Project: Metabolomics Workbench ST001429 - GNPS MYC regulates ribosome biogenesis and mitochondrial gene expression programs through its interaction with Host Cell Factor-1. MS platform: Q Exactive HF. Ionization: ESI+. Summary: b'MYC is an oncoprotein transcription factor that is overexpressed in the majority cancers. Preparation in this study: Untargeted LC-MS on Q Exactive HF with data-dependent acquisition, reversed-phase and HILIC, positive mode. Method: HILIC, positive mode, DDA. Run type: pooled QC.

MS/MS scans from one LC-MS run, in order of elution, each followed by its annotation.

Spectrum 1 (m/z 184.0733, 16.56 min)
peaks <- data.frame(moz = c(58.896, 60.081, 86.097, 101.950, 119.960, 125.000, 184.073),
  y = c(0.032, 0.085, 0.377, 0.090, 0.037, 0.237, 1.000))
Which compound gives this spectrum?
Composition C5H15NO4P+; not identified further.
Peak assignments: m/z 184.073 C5H15NO4P+ (precursor); m/z 125.000 C2H6O4P+ loss of C3H9N; m/z 86.097 C5H12N+ loss of H3PO4; m/z 60.081 C3H10N+ loss of C2H5O4P
Candidates for C5H14NO4P [M]+, with the chance of each: Phosphocholine, C[N+](C)(C)CCOP(=O)([O-])O 48%; not listed 52%

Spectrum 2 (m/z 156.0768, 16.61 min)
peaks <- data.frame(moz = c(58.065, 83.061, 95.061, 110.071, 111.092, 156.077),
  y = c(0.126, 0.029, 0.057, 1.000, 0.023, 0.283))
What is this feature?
C6H9N3O2, seen as [M+H]+; assigned to histidine, NC(Cc1c[nH]cn1)C(=O)O. Likely class: Carboxylic acids and derivatives.
Peak assignments: m/z 156.077 C6H10N3O2+ (precursor); m/z 110.071 C5H8N3+ histidine immonium; m/z 95.061 C5H7N2+ loss of CH3NO2; m/z 58.065 C3H8N+ loss of C3H2N2O2
Candidates for C6H9N3O2 [M+H]+, with the chance of each: histidine, NC(Cc1c[nH]cn1)C(=O)O 90%; not listed 10%

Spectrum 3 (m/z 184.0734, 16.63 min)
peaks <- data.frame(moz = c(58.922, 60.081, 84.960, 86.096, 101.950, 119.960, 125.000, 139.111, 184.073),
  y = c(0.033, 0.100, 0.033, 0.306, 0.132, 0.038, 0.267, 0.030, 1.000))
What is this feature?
Composition C5H15NO4P+; not identified further.
Peak assignments: m/z 184.073 C5H15NO4P+ (precursor); m/z 125.000 C2H6O4P+ loss of C3H9N; m/z 86.096 C5H12N+ loss of H3PO4; m/z 60.081 C3H10N+ loss of C2H5O4P
Candidates for C5H14NO4P [M]+, with the chance of each: Phosphocholine, C[N+](C)(C)CCOP(=O)([O-])O 48%; not listed 52%

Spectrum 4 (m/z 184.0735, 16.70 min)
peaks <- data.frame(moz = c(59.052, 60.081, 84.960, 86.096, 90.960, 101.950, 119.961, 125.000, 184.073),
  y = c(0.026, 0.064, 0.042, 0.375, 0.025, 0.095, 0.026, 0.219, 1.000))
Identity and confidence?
Composition C5H15NO4P+; not identified further.
Peak assignments: m/z 184.073 C5H15NO4P+ (precursor); m/z 125.000 C2H6O4P+ loss of C3H9N; m/z 86.096 C5H12N+ loss of H3PO4; m/z 60.081 C3H10N+ loss of C2H5O4P
Candidates for C5H14NO4P [M]+, with the chance of each: Phosphocholine, C[N+](C)(C)CCOP(=O)([O-])O 48%; not listed 52%

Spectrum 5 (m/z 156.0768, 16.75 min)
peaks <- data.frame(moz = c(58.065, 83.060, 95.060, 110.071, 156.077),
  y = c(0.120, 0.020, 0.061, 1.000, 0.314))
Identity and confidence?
C6H9N3O2, seen as [M+H]+; assigned to histidine, NC(Cc1c[nH]cn1)C(=O)O. Likely class: Carboxylic acids and derivatives.
Peak assignments: m/z 156.077 C6H10N3O2+ (precursor); m/z 110.071 C5H8N3+ histidine immonium; m/z 95.060 C5H7N2+ loss of CH3NO2; m/z 58.065 C3H8N+ loss of C3H2N2O2
Candidates for C6H9N3O2 [M+H]+, with the chance of each: histidine, NC(Cc1c[nH]cn1)C(=O)O 90%; not listed 10%

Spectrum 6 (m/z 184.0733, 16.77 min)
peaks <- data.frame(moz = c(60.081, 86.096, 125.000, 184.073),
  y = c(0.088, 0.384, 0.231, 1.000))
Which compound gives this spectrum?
Composition C5H15NO4P+; not identified further.
Peak assignments: m/z 184.073 C5H15NO4P+ (precursor); m/z 125.000 C2H6O4P+ loss of C3H9N; m/z 86.096 C5H12N+ loss of H3PO4; m/z 60.081 C3H10N+ loss of C2H5O4P

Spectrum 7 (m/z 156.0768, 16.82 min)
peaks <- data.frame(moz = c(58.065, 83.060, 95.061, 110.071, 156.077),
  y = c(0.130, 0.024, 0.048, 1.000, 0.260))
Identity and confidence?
C6H9N3O2, seen as [M+H]+; assigned to histidine, NC(Cc1c[nH]cn1)C(=O)O.
Peak assignments: m/z 156.077 C6H10N3O2+ (precursor); m/z 110.071 C5H8N3+ histidine immonium; m/z 95.061 C5H7N2+ loss of CH3NO2; m/z 58.065 C3H8N+ loss of C3H2N2O2
Candidates for C6H9N3O2 [M+H]+, with the chance of each: histidine, NC(Cc1c[nH]cn1)C(=O)O 90%; not listed 10%

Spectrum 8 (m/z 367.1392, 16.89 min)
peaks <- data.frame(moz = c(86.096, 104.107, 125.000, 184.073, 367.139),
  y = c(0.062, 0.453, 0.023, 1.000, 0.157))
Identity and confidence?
Composition C10H29N2O8P2+; not identified further. Another ion of the same compound would help confirm this.
Peak assignments: m/z 367.139 C10H29N2O8P2+ (precursor); m/z 184.073 C5H15NO4P+ loss of C5H14NO4P; m/z 104.107 C5H14NO+; m/z 86.096 C5H12N+

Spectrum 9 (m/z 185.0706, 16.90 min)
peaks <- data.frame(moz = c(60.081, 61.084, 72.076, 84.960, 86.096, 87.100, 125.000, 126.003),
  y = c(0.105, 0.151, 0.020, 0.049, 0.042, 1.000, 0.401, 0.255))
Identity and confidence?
Not annotated.

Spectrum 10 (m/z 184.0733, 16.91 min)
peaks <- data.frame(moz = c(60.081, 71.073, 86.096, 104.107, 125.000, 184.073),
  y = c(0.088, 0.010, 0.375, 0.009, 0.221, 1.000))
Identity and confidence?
Composition C5H15NO4P+; not identified further.
Peak assignments: m/z 184.073 C5H15NO4P+ (precursor); m/z 125.000 C2H6O4P+ loss of C3H9N; m/z 86.096 C5H12N+ loss of H3PO4; m/z 60.081 C3H10N+ loss of C2H5O4P

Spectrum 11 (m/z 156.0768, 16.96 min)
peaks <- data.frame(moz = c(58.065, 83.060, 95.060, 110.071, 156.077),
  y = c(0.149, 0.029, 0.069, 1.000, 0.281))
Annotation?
C6H9N3O2, seen as [M+H]+; assigned to histidine, NC(Cc1c[nH]cn1)C(=O)O.
Peak assignments: m/z 156.077 C6H10N3O2+ (precursor); m/z 110.071 C5H8N3+ histidine immonium; m/z 95.060 C5H7N2+ loss of CH3NO2; m/z 58.065 C3H8N+ loss of C3H2N2O2
Candidates for C6H9N3O2 [M+H]+, with the chance of each: histidine, NC(Cc1c[nH]cn1)C(=O)O 90%; not listed 10%

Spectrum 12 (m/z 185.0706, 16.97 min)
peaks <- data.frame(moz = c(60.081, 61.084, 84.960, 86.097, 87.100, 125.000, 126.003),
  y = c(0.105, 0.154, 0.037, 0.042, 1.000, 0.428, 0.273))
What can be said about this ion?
Unknown.

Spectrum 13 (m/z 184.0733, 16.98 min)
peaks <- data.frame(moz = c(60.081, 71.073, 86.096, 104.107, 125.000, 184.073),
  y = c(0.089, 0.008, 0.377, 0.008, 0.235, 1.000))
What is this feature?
Composition C5H15NO4P+; not identified further.
Peak assignments: m/z 184.073 C5H15NO4P+ (precursor); m/z 125.000 C2H6O4P+ loss of C3H9N; m/z 86.096 C5H12N+ loss of H3PO4; m/z 60.081 C3H10N+ loss of C2H5O4P

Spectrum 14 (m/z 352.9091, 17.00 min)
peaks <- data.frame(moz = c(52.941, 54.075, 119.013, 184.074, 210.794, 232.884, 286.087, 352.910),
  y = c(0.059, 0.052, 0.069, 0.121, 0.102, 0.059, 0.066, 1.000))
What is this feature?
Unknown.

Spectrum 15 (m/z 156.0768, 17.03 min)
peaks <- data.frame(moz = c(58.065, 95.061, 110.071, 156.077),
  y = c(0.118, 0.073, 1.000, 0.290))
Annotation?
C6H9N3O2, seen as [M+H]+; assigned to histidine, NC(Cc1c[nH]cn1)C(=O)O.
Peak assignments: m/z 156.077 C6H10N3O2+ (precursor); m/z 110.071 C5H8N3+ histidine immonium; m/z 95.061 C5H7N2+ loss of CH3NO2; m/z 58.065 C3H8N+ loss of C3H2N2O2
Candidates for C6H9N3O2 [M+H]+, with the chance of each: histidine, NC(Cc1c[nH]cn1)C(=O)O 90%; not listed 10%

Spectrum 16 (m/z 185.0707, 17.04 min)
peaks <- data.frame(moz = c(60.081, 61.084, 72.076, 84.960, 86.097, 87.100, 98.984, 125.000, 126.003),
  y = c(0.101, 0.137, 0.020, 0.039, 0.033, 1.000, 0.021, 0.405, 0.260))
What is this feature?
Unknown.

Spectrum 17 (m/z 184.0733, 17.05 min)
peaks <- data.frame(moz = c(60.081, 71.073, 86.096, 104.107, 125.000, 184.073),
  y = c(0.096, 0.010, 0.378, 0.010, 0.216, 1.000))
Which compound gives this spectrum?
Composition C5H15NO4P+; not identified further.
Peak assignments: m/z 184.073 C5H15NO4P+ (precursor); m/z 125.000 C2H6O4P+ loss of C3H9N; m/z 86.096 C5H12N+ loss of H3PO4; m/z 60.081 C3H10N+ loss of C2H5O4P

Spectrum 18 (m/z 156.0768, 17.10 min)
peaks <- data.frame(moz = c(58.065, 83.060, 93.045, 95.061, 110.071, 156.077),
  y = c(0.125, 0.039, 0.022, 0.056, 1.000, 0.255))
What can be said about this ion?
C6H9N3O2, seen as [M+H]+; assigned to histidine, NC(Cc1c[nH]cn1)C(=O)O. Likely class: Carboxylic acids and derivatives.
Peak assignments: m/z 156.077 C6H10N3O2+ (precursor); m/z 110.071 C5H8N3+ histidine immonium; m/z 95.061 C5H7N2+ loss of CH3NO2; m/z 58.065 C3H8N+ loss of C3H2N2O2
Candidates for C6H9N3O2 [M+H]+, with the chance of each: histidine, NC(Cc1c[nH]cn1)C(=O)O 90%; not listed 10%

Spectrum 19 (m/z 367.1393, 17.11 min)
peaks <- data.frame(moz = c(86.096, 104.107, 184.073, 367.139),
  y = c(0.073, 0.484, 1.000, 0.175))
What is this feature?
Composition C10H29N2O8P2+; not identified further. Another ion of the same compound would help confirm this.
Peak assignments: m/z 367.139 C10H29N2O8P2+ (precursor); m/z 184.073 C5H15NO4P+ loss of C5H14NO4P; m/z 104.107 C5H14NO+; m/z 86.096 C5H12N+

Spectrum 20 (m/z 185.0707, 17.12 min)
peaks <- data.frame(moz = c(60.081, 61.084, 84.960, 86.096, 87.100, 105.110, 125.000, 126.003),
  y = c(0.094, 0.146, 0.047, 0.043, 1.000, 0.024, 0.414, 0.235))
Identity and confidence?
Not annotated.
